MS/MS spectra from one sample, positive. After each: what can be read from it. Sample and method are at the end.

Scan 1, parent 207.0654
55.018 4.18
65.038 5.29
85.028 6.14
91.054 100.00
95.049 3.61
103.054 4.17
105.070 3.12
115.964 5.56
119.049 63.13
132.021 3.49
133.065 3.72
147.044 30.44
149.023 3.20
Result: The ion is C11H11O4+. Likely class: Cinnamic acids and derivatives. RT 3.3 min.
Peak formulas, by exact mass: 147.044 = C9H7O2+ | 119.049 = C8H7O+ | 103.054 = C8H7+ | 91.054 = C7H7+ | 85.028 = C4H5O2+ | 65.038 = C5H5+ | 55.018 = C3H3O+

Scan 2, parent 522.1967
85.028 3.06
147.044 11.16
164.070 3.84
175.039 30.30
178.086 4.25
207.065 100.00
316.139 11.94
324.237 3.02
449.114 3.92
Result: C25H32NO11+; most likely C25H31NO11 as [M+H]+. No structure assigned. RT 3.4 min.
Peak formulas, by exact mass: 316.139 = C14H22NO7+ | 207.065 = C11H11O4+ | 178.086 = C10H12NO2+ | 175.039 = C10H7O3+ | 147.044 = C9H7O2+

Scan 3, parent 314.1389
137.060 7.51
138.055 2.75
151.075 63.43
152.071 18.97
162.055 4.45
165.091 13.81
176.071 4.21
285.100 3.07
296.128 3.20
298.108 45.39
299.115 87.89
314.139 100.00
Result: C18H20NO4+; most likely C18H19NO4 as [M+H]+. No structure assigned. RT 3.3 min.
Peak formulas, by exact mass: 314.139 = C18H20NO4+ (precursor) | 299.115 = C17H17NO4+• | 298.108 = C17H16NO4+ | 176.071 = C10H10NO2+ | 165.091 = C10H13O2+ | 162.055 = C9H8NO2+ | 152.071 = C8H10NO2+ | 151.075 = C9H11O2+ | 137.060 = C8H9O2+

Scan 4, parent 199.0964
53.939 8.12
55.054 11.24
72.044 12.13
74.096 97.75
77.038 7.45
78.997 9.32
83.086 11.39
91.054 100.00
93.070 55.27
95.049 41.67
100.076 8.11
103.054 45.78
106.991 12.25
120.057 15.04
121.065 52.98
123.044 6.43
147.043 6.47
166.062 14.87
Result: C10H15O4+; most likely C10H14O4 as [M+H]+. No structure assigned. RT 3.3 min.
Peak formulas, by exact mass: 166.062 = C9H10O3+• | 147.043 = C9H7O2+ | 123.044 = C7H7O2+ | 121.065 = C8H9O+ | 120.057 = C8H8O+• | 103.054 = C8H7+ | 95.049 = C6H7O+ | 93.070 = C7H9+ | 91.054 = C7H7+ | 83.086 = C6H11+ | 77.038 = C6H5+ | 55.054 = C4H7+

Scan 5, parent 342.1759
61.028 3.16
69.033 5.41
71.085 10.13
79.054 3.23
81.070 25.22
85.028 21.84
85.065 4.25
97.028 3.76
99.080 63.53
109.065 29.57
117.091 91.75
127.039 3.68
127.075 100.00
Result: C13H28NO9+; most likely C13H24O9 as [M+NH4]+. No structure assigned. Likely class: Fatty Acyls. RT 3.4 min.
Peak formulas, by exact mass: 127.075 = C7H11O2+ | 117.091 = C6H13O2+ | 109.065 = C7H9O+ | 99.080 = C6H11O+ | 85.065 = C5H9O+ | 85.028 = C4H5O2+ | 81.070 = C6H9+ | 71.085 = C5H11+ | 69.033 = C4H5O+

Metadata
Species: Piper
Mass spectrometer: Orbitrap ID-X
Preparation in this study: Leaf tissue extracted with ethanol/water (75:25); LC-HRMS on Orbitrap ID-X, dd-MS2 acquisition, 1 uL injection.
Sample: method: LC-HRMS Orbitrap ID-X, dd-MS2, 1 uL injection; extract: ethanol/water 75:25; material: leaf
Project: Piper Plants LC-HRMS Screening
Keywords: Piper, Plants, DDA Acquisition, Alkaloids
